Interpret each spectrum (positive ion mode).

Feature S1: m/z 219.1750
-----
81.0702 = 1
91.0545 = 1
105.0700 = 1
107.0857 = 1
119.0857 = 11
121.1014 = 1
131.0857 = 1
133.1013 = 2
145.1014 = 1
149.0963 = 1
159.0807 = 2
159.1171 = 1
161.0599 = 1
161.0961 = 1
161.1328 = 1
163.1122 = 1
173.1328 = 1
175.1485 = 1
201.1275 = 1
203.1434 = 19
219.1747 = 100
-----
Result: The ion is C15H23O+. Estimated probability 1.00. Retention 7.3 min.
Peak assignments: 105.0700 C8H9+ (loss of C7H14O); 119.0857 C9H11+ (loss of C6H12O); 121.1014 C9H13+ (loss of C6H10O); 131.0857 C10H11+ (loss of C5H12O); 133.1013 C10H13+ (loss of C5H10O); 145.1014 C11H13+ (loss of C4H10O); 149.0963 C10H13O+ (loss of C5H10); 159.1171 C12H15+ (loss of C3H8O); 161.0961 C11H13O+ (loss of C4H10); 161.1328 C12H17+ (loss of C3H6O); 203.1434 C14H19O+ (loss of CH4); 219.1747 C15H23O+ (precursor)

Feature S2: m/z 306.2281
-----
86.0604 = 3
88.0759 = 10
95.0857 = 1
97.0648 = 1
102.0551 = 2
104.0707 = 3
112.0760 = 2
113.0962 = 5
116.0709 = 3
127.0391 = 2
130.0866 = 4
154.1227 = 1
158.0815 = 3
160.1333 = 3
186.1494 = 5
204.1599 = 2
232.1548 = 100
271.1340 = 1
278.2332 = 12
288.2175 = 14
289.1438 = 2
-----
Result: Ion C15H32NO5+, likely [M+H]+ of C15H31NO5; structure open. Estimated probability 0.96. Retention 7.2 min.
Peak assignments: 88.0759 C4H10NO+; 113.0962 C7H13O+ (loss of C8H19NO4); 130.0866 C6H12NO2+ (loss of C9H20O3); 186.1494 C10H20NO2+ (loss of C5H12O3); 232.1548 C11H22NO4+ (loss of C4H10O); 278.2332 C14H32NO4+ (loss of CO); 288.2175 C15H30NO4+ (loss of H2O)
Chance of each structure for C15H31NO5 [M+H]+: CCCCOCC(O)CN(C=O)CC(O)COCCCC (in silico) 16%; something else 84%

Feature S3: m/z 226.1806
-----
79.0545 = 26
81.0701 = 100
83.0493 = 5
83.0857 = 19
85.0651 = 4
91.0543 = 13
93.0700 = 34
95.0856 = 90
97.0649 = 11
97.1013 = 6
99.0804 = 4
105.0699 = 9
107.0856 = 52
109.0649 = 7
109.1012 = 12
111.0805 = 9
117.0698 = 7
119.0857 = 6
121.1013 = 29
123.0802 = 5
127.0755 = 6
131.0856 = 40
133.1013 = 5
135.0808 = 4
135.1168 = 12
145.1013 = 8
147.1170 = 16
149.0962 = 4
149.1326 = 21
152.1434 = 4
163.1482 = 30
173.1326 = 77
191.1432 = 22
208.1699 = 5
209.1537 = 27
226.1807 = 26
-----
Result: The ion is C13H24NO2+. Estimated probability 1.00. Retention 7.7 min.
Peak assignments: 79.0545 C6H7+ (loss of C7H17NO2); 81.0701 C6H9+ (loss of C7H15NO2); 83.0493 C5H7O+ (loss of C8H17NO); 83.0857 C6H11+ (loss of C7H13NO2); 85.0651 C5H9O+ (loss of C8H15NO); 91.0543 C7H7+ (loss of C6H17NO2); 93.0700 C7H9+ (loss of C6H15NO2); 95.0856 C7H11+ (loss of C6H13NO2); 97.0649 C6H9O+ (loss of C7H15NO); 97.1013 C7H13+ (loss of C6H11NO2); 105.0699 C8H9+ (loss of C5H15NO2); 107.0856 C8H11+ (loss of C5H13NO2); 109.0649 C7H9O+ (loss of C6H15NO); 109.1012 C8H13+ (loss of C5H11NO2); 111.0805 C7H11O+ (loss of C6H13NO); 117.0698 C9H9+ (loss of C4H15NO2); 119.0857 C9H11+ (loss of C4H13NO2); 121.1013 C9H13+ (loss of C4H11NO2); 123.0802 C8H11O+ (loss of C5H13NO); 127.0755 C7H11O2+ (loss of C6H13N); 131.0856 C10H11+ (loss of C3H13NO2); 133.1013 C10H13+ (loss of C3H11NO2); 135.1168 C10H15+ (loss of C3H9NO2); 145.1013 C11H13+ (loss of C2H11NO2); 147.1170 C11H15+ (loss of C2H9NO2); 149.0962 C10H13O+ (loss of C3H11NO); 149.1326 C11H17+ (loss of C2H7NO2); 152.1434 C10H18N+ (loss of C3H6O2); 163.1482 C12H19+ (loss of CH5NO2); 173.1326 C13H17+ (loss of 2 H2O + NH3); 191.1432 C13H19O+ (loss of H2O + NH3); 208.1699 C13H22NO+ (loss of H2O); 209.1537 C13H21O2+ (loss of NH3); 226.1807 C13H24NO2+ (precursor)

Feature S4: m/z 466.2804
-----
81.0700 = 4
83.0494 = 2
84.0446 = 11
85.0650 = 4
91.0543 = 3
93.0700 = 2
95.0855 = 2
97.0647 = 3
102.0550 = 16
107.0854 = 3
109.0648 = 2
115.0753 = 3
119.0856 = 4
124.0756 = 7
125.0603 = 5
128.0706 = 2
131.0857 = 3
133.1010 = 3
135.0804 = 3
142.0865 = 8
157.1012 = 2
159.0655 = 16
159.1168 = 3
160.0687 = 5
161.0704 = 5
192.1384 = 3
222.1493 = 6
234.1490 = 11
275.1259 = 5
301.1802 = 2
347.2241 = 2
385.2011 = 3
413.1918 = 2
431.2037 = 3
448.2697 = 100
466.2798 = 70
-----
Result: The ion is C25H40NO7+. Estimated probability 1.00. Retention 7.9 min.
Peak assignments: 84.0446 C4H6NO+; 102.0550 C4H8NO2+; 124.0756 C7H10NO+; 125.0603 C7H9O2+; 142.0865 C7H12NO2+; 159.0655 C7H11O4+; 222.1493 C13H20NO2+; 234.1490 C14H20NO2+; 448.2697 C25H38NO6+ (loss of H2O); 466.2798 C25H40NO7+ (precursor)

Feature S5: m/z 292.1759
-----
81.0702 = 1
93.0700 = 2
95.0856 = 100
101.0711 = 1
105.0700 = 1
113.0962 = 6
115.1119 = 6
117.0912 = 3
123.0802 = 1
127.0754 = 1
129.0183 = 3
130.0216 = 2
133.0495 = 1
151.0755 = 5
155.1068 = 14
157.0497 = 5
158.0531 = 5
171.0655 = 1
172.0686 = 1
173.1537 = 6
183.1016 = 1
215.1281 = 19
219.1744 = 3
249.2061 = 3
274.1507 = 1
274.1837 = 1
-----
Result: Ion C13H26NO6+, likely [M+NH4]+ of C13H22O6; structure open. Estimated probability 0.97. Retention 8.0 min.
Peak assignments: 95.0856 C7H11+ (loss of C6H15NO6); 113.0962 C7H13O+ (loss of C6H13NO5); 115.1119 C7H15O+ (loss of C6H11NO5); 151.0755 C9H11O2+ (loss of C4H15NO4); 155.1068 C9H15O2+ (loss of C4H11NO4); 157.0497 C7H9O4+ (loss of C6H17NO2); 173.1537 C10H21O2+ (loss of C3H5NO4); 215.1281 C11H19O4+ (loss of C2H7NO2)

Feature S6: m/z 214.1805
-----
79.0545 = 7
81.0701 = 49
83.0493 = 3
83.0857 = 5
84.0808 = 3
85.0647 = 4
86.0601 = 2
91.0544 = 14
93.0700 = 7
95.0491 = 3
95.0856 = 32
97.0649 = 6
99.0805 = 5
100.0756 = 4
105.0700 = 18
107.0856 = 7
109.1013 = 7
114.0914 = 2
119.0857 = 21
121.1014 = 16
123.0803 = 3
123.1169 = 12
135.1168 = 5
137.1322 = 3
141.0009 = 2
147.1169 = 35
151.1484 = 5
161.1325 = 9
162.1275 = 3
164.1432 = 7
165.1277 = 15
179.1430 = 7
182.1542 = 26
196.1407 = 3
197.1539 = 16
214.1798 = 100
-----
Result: The ion is C12H24NO2+. Estimated probability 1.00. Retention 7.7 min.
Peak assignments: 79.0545 C6H7+ (loss of C6H17NO2); 81.0701 C6H9+ (loss of C6H15NO2); 83.0493 C5H7O+ (loss of C7H17NO); 83.0857 C6H11+ (loss of C6H13NO2); 84.0808 C5H10N+ (loss of C7H14O2); 85.0647 C5H9O+ (loss of C7H15NO); 86.0601 C4H8NO+ (loss of C8H16O); 91.0544 C7H7+ (loss of C5H17NO2); 93.0700 C7H9+ (loss of C5H15NO2); 95.0491 C6H7O+ (loss of C6H17NO); 95.0856 C7H11+ (loss of C5H13NO2); 97.0649 C6H9O+ (loss of C6H15NO); 99.0805 C6H11O+ (loss of C6H13NO); 100.0756 C5H10NO+ (loss of C7H14O); 105.0700 C8H9+ (loss of C4H15NO2); 107.0856 C8H11+ (loss of C4H13NO2); 109.1013 C8H13+ (loss of C4H11NO2); 114.0914 C6H12NO+ (loss of C6H12O); 119.0857 C9H11+ (loss of C3H13NO2); 121.1014 C9H13+ (loss of C3H11NO2); 123.1169 C9H15+ (loss of C3H9NO2); 135.1168 C10H15+ (loss of C2H9NO2); 137.1322 C10H17+ (loss of C2H7NO2); 147.1169 C11H15+ (loss of CH9NO2); 151.1484 C11H19+ (loss of CH5NO2); 161.1325 C12H17+ (loss of 2 H2O + NH3); 162.1275 C11H16N+ (loss of CH8O2); 164.1432 C11H18N+ (loss of CH6O2); 165.1277 C11H17O+ (loss of CH7NO); 179.1430 C12H19O+ (loss of H2O + NH3); 182.1542 C11H20NO+ (loss of CH4O); 197.1539 C12H21O2+ (loss of NH3); 214.1798 C12H24NO2+ (precursor)

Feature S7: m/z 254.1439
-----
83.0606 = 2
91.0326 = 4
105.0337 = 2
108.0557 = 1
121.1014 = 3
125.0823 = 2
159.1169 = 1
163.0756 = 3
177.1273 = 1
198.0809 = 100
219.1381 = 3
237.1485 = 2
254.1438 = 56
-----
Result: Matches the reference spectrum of Irgarol. Formula C11H19N5S, ion [M+H]+, structure CSc1nc(NC2CC2)nc(NC(C)(C)C)n1. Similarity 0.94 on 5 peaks. Retention 7.7 min.
Peak assignments: 83.0606 C4H7N2+ (loss of C7H13N3S); 91.0326 C2H7N2S+ (loss of C9H13N3); 108.0557 C5H6N3+ (loss of C6H14N2S); 125.0823 C5H9N4+ (loss of C6H11NS); 198.0809 C7H12N5S+ (loss of C4H8); 254.1438 C11H20N5S+ (precursor)

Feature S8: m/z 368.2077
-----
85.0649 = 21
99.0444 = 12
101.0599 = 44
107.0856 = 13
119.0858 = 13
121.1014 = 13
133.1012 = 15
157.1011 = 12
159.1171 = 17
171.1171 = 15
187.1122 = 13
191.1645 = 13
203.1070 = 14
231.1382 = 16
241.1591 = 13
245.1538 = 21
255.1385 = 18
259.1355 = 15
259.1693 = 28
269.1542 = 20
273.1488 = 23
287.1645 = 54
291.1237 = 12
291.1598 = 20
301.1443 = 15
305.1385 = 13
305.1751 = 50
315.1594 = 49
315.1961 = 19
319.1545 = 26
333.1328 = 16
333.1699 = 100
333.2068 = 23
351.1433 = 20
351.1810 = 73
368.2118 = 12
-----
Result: Ion C19H30NO6+, likely [M+NH4]+ of C19H26O6; structure open. Estimated probability 0.98. Retention 7.5 min.
Peak assignments: 85.0649 C5H9O+; 99.0444 C5H7O2+; 101.0599 C5H9O2+; 107.0856 C8H11+; 119.0858 C9H11+; 121.1014 C9H13+; 133.1012 C10H13+; 157.1011 C12H13+; 159.1171 C12H15+; 171.1171 C13H15+ (loss of C6H15NO6); 187.1122 C13H15O+ (loss of C6H15NO5); 191.1645 C10H23O3+ (loss of C9H7NO3); 203.1070 C13H15O2+ (loss of C6H15NO4); 231.1382 C15H19O2+ (loss of C4H11NO4); 241.1591 C17H21O+ (loss of C2H9NO5); 245.1538 C16H21O2+ (loss of C3H9NO4); 255.1385 C17H19O2+ (loss of C2H11NO4); 259.1693 C17H23O2+ (loss of C2H7NO4); 269.1542 C18H21O2+ (loss of CH9NO4); 273.1488 C17H21O3+ (loss of C2H9NO3); 287.1645 C18H23O3+ (loss of CH7NO3); 291.1237 C16H19O5+ (loss of C3H11NO); 291.1598 C17H23O4+ (loss of C2H7NO2); 301.1443 C18H21O4+ (loss of CH9NO2); 305.1385 C17H21O5+ (loss of C2H9NO); 305.1751 C18H25O4+ (loss of CH5NO2); 315.1594 C19H23O4+ (loss of 2 H2O + NH3); 319.1545 C18H23O5+ (loss of CH7NO); 333.1699 C19H25O5+ (loss of H2O + NH3); 351.1810 C19H27O6+ (loss of NH3)

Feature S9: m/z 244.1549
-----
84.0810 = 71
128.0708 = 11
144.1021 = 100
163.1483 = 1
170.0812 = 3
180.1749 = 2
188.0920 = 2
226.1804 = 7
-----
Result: [M+H]+, C12H21NO4, CCC(C)OC(=O)N1CCCCC1CC(=O)O, Icaridin acid [level 2]. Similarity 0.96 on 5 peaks. Retention 7.5 min.
Peak assignments: 84.0810 C5H10N+ tetrahydropyridinium (piperidine type); 128.0708 C6H10NO2+ (loss of C6H12O2); 144.1021 C7H14NO2+ (loss of C5H8O2); 170.0812 C8H12NO3+ (loss of C4H10O); 188.0920 C8H14NO4+ (loss of C4H8)

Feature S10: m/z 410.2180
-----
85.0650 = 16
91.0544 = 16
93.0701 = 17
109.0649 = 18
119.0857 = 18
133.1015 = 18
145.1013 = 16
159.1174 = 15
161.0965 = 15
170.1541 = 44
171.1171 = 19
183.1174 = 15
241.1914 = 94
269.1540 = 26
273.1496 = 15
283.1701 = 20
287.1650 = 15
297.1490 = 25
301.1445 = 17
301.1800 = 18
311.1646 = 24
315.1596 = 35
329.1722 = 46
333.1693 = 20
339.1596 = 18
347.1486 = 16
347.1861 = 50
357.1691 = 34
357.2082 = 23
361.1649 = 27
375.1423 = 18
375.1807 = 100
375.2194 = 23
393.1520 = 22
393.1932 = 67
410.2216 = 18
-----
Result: The ion is C21H32NO7+. Estimated probability 1.00. Retention 7.5 min.
Peak assignments: 85.0650 C5H9O+; 91.0544 C7H7+; 93.0701 C7H9+; 109.0649 C7H9O+; 119.0857 C9H11+; 133.1015 C10H13+; 145.1013 C11H13+; 159.1174 C12H15+; 161.0965 C11H13O+; 170.1541 C10H20NO+; 171.1171 C13H15+; 183.1174 C14H15+; 269.1540 C18H21O2+ (loss of C3H11NO5); 273.1496 C17H21O3+ (loss of C4H11NO4); 283.1701 C19H23O2+ (loss of C2H9NO5); 287.1650 C18H23O3+ (loss of C3H9NO4); 297.1490 C19H21O3+ (loss of C2H11NO4); 301.1445 C18H21O4+ (loss of C3H11NO3); 301.1800 C19H25O3+ (loss of C2H7NO4); 311.1646 C20H23O3+ (loss of CH9NO4); 315.1596 C19H23O4+ (loss of C2H9NO3); 333.1693 C19H25O5+ (loss of C2H7NO2); 339.1596 C21H23O4+ (loss of H9NO3); 347.1486 C19H23O6+ (loss of C2H9NO); 347.1861 C20H27O5+ (loss of CH5NO2); 357.1691 C21H25O5+ (loss of 2 H2O + NH3); 361.1649 C20H25O6+ (loss of CH7NO); 375.1807 C21H27O6+ (loss of H2O + NH3); 410.2216 C21H32NO7+ (precursor)

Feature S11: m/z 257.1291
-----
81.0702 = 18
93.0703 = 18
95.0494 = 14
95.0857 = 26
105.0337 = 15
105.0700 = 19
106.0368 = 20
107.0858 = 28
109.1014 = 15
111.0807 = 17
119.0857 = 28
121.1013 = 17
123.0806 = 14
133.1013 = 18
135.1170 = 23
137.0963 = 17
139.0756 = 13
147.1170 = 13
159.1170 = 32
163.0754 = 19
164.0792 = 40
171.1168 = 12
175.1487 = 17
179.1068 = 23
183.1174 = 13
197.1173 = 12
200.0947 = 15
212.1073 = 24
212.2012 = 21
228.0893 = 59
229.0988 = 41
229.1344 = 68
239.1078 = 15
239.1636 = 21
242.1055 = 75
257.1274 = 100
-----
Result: The ion is C15H17N2O2+. Estimated probability 1.00. Retention 7.4 min.
Peak assignments: 81.0702 C6H9+ (loss of C9H8N2O2); 93.0703 C7H9+ (loss of C8H8N2O2); 95.0494 C6H7O+ (loss of C9H10N2O); 95.0857 C7H11+ (loss of C8H6N2O2); 105.0337 C7H5O+ (loss of C8H12N2O); 105.0700 C8H9+ (loss of C7H8N2O2); 107.0858 C8H11+ (loss of C7H6N2O2); 109.1014 C8H13+ (loss of C7H4N2O2); 111.0807 C7H11O+ (loss of C8H6N2O); 119.0857 C9H11+ (loss of C6H6N2O2); 121.1013 C9H13+ (loss of C6H4N2O2); 123.0806 C8H11O+ (loss of C7H6N2O); 133.1013 C10H13+ (loss of C5H4N2O2); 137.0963 C9H13O+ (loss of C6H4N2O); 139.0756 C8H11O2+ (loss of C7H6N2); 147.1170 C11H15+ (loss of C4H2N2O2); 159.1170 C12H15+ (loss of C3H2N2O2); 163.0754 C10H11O2+ (loss of C5H6N2); 171.1168 C13H15+ (loss of C2H2N2O2); 179.1068 C11H15O2+ (loss of C4H2N2); 183.1174 C14H15+ (loss of CH2N2O2); 200.0947 C12H12N2O+•; 212.1073 C14H14NO+ (loss of CH3NO); 228.0893 C13H12N2O2+•; 229.1344 C14H17N2O+ (loss of CO); 242.1055 C14H14N2O2+•; 257.1274 C15H17N2O2+ (precursor)

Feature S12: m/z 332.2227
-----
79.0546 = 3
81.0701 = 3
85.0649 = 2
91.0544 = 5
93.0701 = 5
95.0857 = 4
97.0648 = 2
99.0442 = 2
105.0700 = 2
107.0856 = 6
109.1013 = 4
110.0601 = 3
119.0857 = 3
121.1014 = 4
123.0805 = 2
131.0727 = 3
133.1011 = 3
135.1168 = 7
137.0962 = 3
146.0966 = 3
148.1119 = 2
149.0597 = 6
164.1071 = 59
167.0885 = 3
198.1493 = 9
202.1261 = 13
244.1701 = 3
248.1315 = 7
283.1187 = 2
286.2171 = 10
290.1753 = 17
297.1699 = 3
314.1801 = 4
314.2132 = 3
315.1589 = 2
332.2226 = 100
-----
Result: The ion is C20H30NO3+. Estimated probability 1.00. Retention 7.7 min.
Peak assignments: 79.0546 C6H7+; 81.0701 C6H9+; 85.0649 C5H9O+; 91.0544 C7H7+; 93.0701 C7H9+; 95.0857 C7H11+; 97.0648 C6H9O+; 99.0442 C5H7O2+; 107.0856 C8H11+; 109.1013 C8H13+; 110.0601 C6H8NO+; 119.0857 C9H11+; 121.1014 C9H13+; 123.0805 C8H11O+; 133.1011 C10H13+ (loss of C10H17NO3); 135.1168 C10H15+ (loss of C10H15NO3); 137.0962 C9H13O+ (loss of C11H17NO2); 146.0966 C10H12N+ (loss of C10H18O3); 149.0597 C9H9O2+ (loss of C11H21NO); 164.1071 C10H14NO+ (loss of C10H16O2); 198.1493 C11H20NO2+ (loss of C9H10O); 244.1701 C16H22NO+ (loss of C4H8O2); 286.2171 C19H28NO+ (loss of CH2O2); 290.1753 C17H24NO3+ (loss of C3H6); 332.2226 C20H30NO3+ (precursor)

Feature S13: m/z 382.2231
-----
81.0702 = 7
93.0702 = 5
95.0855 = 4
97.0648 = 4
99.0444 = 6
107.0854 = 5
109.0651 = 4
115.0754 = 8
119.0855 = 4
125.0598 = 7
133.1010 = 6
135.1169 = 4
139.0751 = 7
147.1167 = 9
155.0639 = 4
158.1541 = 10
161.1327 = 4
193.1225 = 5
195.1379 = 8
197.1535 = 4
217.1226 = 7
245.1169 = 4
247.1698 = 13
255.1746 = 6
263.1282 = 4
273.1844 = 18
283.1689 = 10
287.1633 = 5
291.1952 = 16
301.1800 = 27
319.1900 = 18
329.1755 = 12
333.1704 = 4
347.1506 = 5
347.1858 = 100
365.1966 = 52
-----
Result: The ion is C20H32NO6+. Estimated probability 1.00. Retention 8.1 min.
Peak assignments: 81.0702 C6H9+; 93.0702 C7H9+; 95.0855 C7H11+; 99.0444 C5H7O2+; 107.0854 C8H11+; 109.0651 C7H9O+; 115.0754 C6H11O2+; 119.0855 C9H11+; 125.0598 C7H9O2+; 133.1010 C10H13+; 139.0751 C8H11O2+; 147.1167 C11H15+; 158.1541 C9H20NO+; 161.1327 C12H17+; 193.1225 C12H17O2+ (loss of C8H15NO4); 195.1379 C12H19O2+ (loss of C8H13NO4); 217.1226 C14H17O2+ (loss of C6H15NO4); 247.1698 C16H23O2+ (loss of C4H9NO4); 255.1746 C18H23O+ (loss of C2H9NO5); 273.1844 C18H25O2+ (loss of C2H7NO4); 283.1689 C19H23O2+ (loss of CH9NO4); 291.1952 C18H27O3+ (loss of C2H5NO3); 301.1800 C19H25O3+ (loss of CH7NO3); 319.1900 C19H27O4+ (loss of CH5NO2); 329.1755 C20H25O4+ (loss of 2 H2O + NH3); 347.1858 C20H27O5+ (loss of H2O + NH3); 365.1966 C20H29O6+ (loss of NH3)

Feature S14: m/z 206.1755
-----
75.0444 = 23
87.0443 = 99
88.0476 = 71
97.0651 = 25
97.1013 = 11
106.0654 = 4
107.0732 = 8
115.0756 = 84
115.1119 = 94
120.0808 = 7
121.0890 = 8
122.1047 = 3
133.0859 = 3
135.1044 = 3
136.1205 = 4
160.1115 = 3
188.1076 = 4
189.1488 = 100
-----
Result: Ion C10H24NO3+, likely [M+NH4]+ of C10H20O3; structure open. Estimated probability 0.93. Retention 7.4 min.
Peak assignments: 75.0444 C3H7O2+ (loss of C7H17NO); 87.0443 C4H7O2+ (loss of C6H17NO); 97.0651 C6H9O+ (loss of C4H15NO2); 97.1013 C7H13+ (loss of C3H11NO3); 115.1119 C7H15O+ (loss of C3H9NO2); 189.1488 C10H21O3+ (loss of NH3)

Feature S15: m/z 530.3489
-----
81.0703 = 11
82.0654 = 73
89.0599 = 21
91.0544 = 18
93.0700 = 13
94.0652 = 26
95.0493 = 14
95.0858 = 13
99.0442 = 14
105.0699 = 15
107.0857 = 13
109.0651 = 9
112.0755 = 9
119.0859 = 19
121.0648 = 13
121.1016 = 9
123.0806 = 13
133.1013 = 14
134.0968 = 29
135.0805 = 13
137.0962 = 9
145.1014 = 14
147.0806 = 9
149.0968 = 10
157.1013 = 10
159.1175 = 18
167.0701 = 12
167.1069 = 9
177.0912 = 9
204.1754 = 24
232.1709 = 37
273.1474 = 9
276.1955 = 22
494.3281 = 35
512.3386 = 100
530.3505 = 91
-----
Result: The ion is C31H48NO6+. Estimated probability 0.99. Retention 7.5 min.
Peak assignments: 81.0703 C6H9+; 82.0654 C5H8N+; 91.0544 C7H7+; 93.0700 C7H9+; 94.0652 C6H8N+; 95.0493 C6H7O+; 95.0858 C7H11+; 99.0442 C5H7O2+; 105.0699 C8H9+; 107.0857 C8H11+; 109.0651 C7H9O+; 112.0755 C6H10NO+; 119.0859 C9H11+; 121.0648 C8H9O+; 121.1016 C9H13+; 123.0806 C8H11O+; 133.1013 C10H13+; 134.0968 C9H12N+; 135.0805 C9H11O+; 137.0962 C9H13O+; 145.1014 C11H13+; 147.0806 C10H11O+; 149.0968 C10H13O+; 157.1013 C12H13+; 159.1175 C12H15+; 167.0701 C9H11O3+; 167.1069 C10H15O2+; 177.0912 C11H13O2+; 204.1754 C14H22N+; 276.1955 C17H26NO2+; 494.3281 C31H44NO4+ (loss of 2 H2O); 512.3386 C31H46NO5+ (loss of H2O); 530.3505 C31H48NO6+ (precursor)

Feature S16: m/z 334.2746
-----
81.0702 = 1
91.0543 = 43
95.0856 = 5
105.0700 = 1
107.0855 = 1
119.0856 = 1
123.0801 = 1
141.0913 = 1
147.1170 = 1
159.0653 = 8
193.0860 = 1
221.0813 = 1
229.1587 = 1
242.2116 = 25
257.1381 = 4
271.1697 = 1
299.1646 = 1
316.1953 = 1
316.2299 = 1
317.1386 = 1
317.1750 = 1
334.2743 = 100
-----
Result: Ion C21H36NO2+, likely [M]+ of C21H36NO2; structure open. Estimated probability 0.91. Retention 7.6 min.
Peak assignments: 91.0543 C7H7+; 95.0856 C7H11+; 242.2116 C14H28NO2+ (loss of C7H8); 334.2743 C21H36NO2+ (precursor)
Chance of each structure for C21H36NO2 [M]+: C[N+](C)(CCCCCCCCCCCC(=O)O)Cc1ccccc1 (in silico) 19%; benzyl-(2-decoxy-2-oxoethyl)-dimethylazanium, CCCCCCCCCCOC(=O)C[N+](C)(C)Cc1ccccc1 5%; something else 76%

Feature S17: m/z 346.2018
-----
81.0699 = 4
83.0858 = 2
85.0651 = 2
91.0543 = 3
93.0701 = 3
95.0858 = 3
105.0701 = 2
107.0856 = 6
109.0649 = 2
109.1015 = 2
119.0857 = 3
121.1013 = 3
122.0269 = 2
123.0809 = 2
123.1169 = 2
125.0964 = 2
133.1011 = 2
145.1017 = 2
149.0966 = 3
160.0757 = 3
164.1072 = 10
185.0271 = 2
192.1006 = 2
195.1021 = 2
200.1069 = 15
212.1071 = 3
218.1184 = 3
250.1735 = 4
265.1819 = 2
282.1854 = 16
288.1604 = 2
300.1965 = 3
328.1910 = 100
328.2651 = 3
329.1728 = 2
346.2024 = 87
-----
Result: The ion is C20H28NO4+. Estimated probability 1.00. Retention 8.1 min.
Peak assignments: 107.0856 C8H11+; 164.1072 C10H14NO+ (loss of C10H14O3); 200.1069 C13H14NO+ (loss of C7H14O3); 282.1854 C19H24NO+ (loss of CH2O2 + H2O); 328.1910 C20H26NO3+ (loss of H2O); 346.2024 C20H28NO4+ (precursor)

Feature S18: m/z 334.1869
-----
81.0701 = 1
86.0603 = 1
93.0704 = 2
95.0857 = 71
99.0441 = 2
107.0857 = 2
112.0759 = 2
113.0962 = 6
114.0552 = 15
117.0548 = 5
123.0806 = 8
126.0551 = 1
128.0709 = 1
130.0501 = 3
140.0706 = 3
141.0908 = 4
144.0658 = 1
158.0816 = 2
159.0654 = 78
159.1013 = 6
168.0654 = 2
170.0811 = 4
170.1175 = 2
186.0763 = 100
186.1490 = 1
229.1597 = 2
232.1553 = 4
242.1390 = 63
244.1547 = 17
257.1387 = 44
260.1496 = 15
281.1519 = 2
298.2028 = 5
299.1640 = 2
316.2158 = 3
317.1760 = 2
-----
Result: The ion is C15H28NO7+. Estimated probability 0.98. Retention 7.5 min.
Peak assignments: 95.0857 C7H11+; 113.0962 C7H13O+; 117.0548 C5H9O3+; 123.0806 C8H11O+; 159.0654 C7H11O4+ (loss of C8H17NO3); 159.1013 C8H15O3+ (loss of C7H13NO4); 170.0811 C8H12NO3+ (loss of C7H16O4); 186.0763 C8H12NO4+ (loss of C7H16O3); 232.1553 C11H22NO4+ (loss of C4H6O3); 242.1390 C12H20NO4+ (loss of C3H8O3); 244.1547 C12H22NO4+ (loss of C3H6O3); 257.1387 C13H21O5+ (loss of C2H7NO2); 260.1496 C12H22NO5+ (loss of C3H6O2)

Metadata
Source given for the study: environmental samples
Mass spectrometer: Q Exactive
Preparation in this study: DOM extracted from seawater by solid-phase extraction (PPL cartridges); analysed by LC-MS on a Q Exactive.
Setting: coral reef
Method: Q Exactive LC-MS
Material: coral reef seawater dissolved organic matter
Extract: solid-phase extraction (PPL)
Study: DOM - Curacao Coral Reef
